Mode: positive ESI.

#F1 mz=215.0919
86.0966:8 99.0807:7[C6H11O+] 109.0649:41[C7H9O+] 111.0442:24[C6H7O2+] 123.0806:31[C8H11O+] 141.0913:81[C8H13O2+] 169.0861:100[C9H13O3+] 169.1340:15 197.1288:8 215.0911:12[C10H15O5+ precursor]
Best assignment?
Ion C10H15O5+, likely [M+H]+ of C10H14O5; structure open. Elutes at 1.1 min.

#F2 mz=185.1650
83.0858:11[C6H11+] 86.0967:6[C5H12N+] 98.0966:14[C6H12N+] 112.0759:14[C6H10NO+] 112.1123:15[C7H14N+] 126.0916:7[C7H12NO+] 126.1279:11[C8H16N+] 140.1072:6[C8H14NO+] 168.1385:27[C10H18NO+] 185.1651:100[C10H21N2O+ precursor]
Annotation?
Ion formula C10H21N2O+; adduct and structure open. Elutes at 1.7 min.

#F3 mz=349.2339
118.0500:5[C4H8NO3+] 120.0657:13[C4H10NO3+] 140.1435:5[C9H18N+] 154.1592:10[C10H20N+] 168.1385:7[C10H18NO+] 197.1651:13[C11H21N2O+] 259.2018:23[C13H27N2O3+] 261.2174:4[C13H29N2O3+] 287.1966:53[C14H27N2O4+] 349.2339:100[C16H33N2O6+ precursor]
What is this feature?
Formula C16H32N2O6 ([M+H]+), rings plus double bonds: 2. No structure assigned. Elutes at 1.8 min.

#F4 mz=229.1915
88.0396:5[C3H6NO2+] 95.0857:14[C7H11+] 100.0395:34[C4H6NO2+] 140.1436:28[C9H18N+] 155.1629:6 165.0914:6 183.1019:8 211.1808:5[C12H23N2O+] 212.1649:7[C12H22NO2+] 229.1911:100[C12H25N2O2+ precursor]
Best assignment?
Best ion formula, uncertain: C12H25N2O2+. Elutes at 1.9 min.

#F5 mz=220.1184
97.0650:33[C6H9O+] 125.0599:34[C7H9O2+] 143.0705:100[C7H11O3+] 157.0862:15[C8H13O3+] 171.0654:81[C8H11O4+] 185.0811:5[C9H13O4+] 203.0916:68[C9H15O5+]
What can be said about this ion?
Ion C9H18NO5+, likely [M+NH4]+ of C9H14O5; structure open. Elutes at 1.7 min.

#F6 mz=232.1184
123.0805:9[C8H11O+] 141.0912:42[C8H13O2+] 169.0862:100[C9H13O3+] 215.0919:35[C10H15O5+]
Best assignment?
Ion formula C10H18NO5+; adduct and structure open. Elutes at 1.4 min.

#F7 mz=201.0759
86.0966:6 111.0443:100[C6H7O2+] 113.0598:25[C6H9O2+] 129.0547:5[C6H9O3+] 157.0498:18[C7H9O4+] 173.1288:4 201.0758:24[C9H13O5+ precursor]
Annotation?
Ion formula C9H13O5+; adduct and structure open. Elutes at 0.9 min.

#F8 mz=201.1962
83.0858:4[C6H11+] 95.0856:5[C7H11+] 97.0650:6[C6H9O+] 109.1015:7[C8H13+] 128.1071:6[C7H14NO+] 131.9745:12 142.1593:17[C9H20N+] 149.9850:6 184.1699:16[C11H22NO+] 201.1964:100[C11H25N2O+ precursor]
What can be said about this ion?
Ion C11H25N2O+, likely [M+H]+ of C11H24N2O; structure open. Elutes at 1.4 min.

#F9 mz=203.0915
79.0545:5[C6H7+] 81.0701:4[C6H9+] 97.0649:81[C6H9O+] 113.0599:4[C6H9O2+] 125.0599:44[C7H9O2+] 143.0705:100[C7H11O3+] 157.0863:12[C8H13O3+] 171.0654:20[C8H11O4+]
Best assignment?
Ion formula C9H15O5+; adduct and structure open. Possibly an in-source product of F5. Elutes at 1.7 min.

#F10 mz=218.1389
88.0394:83[C3H6NO2+] 98.0965:10[C6H12N+] 144.1021:66[C7H14NO2+] 154.1228:26[C9H16NO+] 172.1333:100[C9H18NO2+] 200.1284:5[C10H18NO3+] 218.1391:51[C10H20NO4+ precursor]
What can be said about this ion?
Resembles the [M+H]+ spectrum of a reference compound (CCCCNC(CO)C(=O)O, m/z 162.1125); the precursor differs by +C3H4O. Formula C10H19NO4, [M+H]+. The scaffold is a hypothesis. Elutes at 0.6 min.

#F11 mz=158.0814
84.0446:24[C4H6NO+] 98.0602:100[C5H8NO+] 106.9922:5 112.0758:4[C6H10NO+] 112.0840:4 116.0708:18[C5H10NO2+] 125.0027:9 126.0551:21[C6H8NO2+] 158.0813:32[C7H12NO3+ precursor]
Best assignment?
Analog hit: N-acetyl-dl-glutamic acid | CC(=O)NC(CCC(=O)O)C(=O)O | [M+H]+ | delta -31.9898 | -O2. That gives C7H11NO3 ([M+H]+). The formula is firmer than the structure. Elutes at 1.0 min.

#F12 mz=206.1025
97.0649:22[C6H9O+] 125.0598:19[C7H9O2+] 143.0705:100[C7H11O3+] 147.0637:12 171.0654:63[C8H11O4+] 189.0755:68[C8H13O5+]
Best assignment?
Ion C8H16NO5+, likely [M+NH4]+ of C8H12O5; structure open. Elutes at 0.8 min.

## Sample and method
Organism: Homo sapiens
Mass spectrometer: Q Exactive
Preparation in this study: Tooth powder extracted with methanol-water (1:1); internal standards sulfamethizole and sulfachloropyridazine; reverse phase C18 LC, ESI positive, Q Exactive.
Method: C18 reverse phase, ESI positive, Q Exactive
Clinical group: no disease reported
Extract: methanol-water (1:1)
Material: tooth powder
Study: phase2 1000 teeth
Tags: Teeth, Stains
Accession: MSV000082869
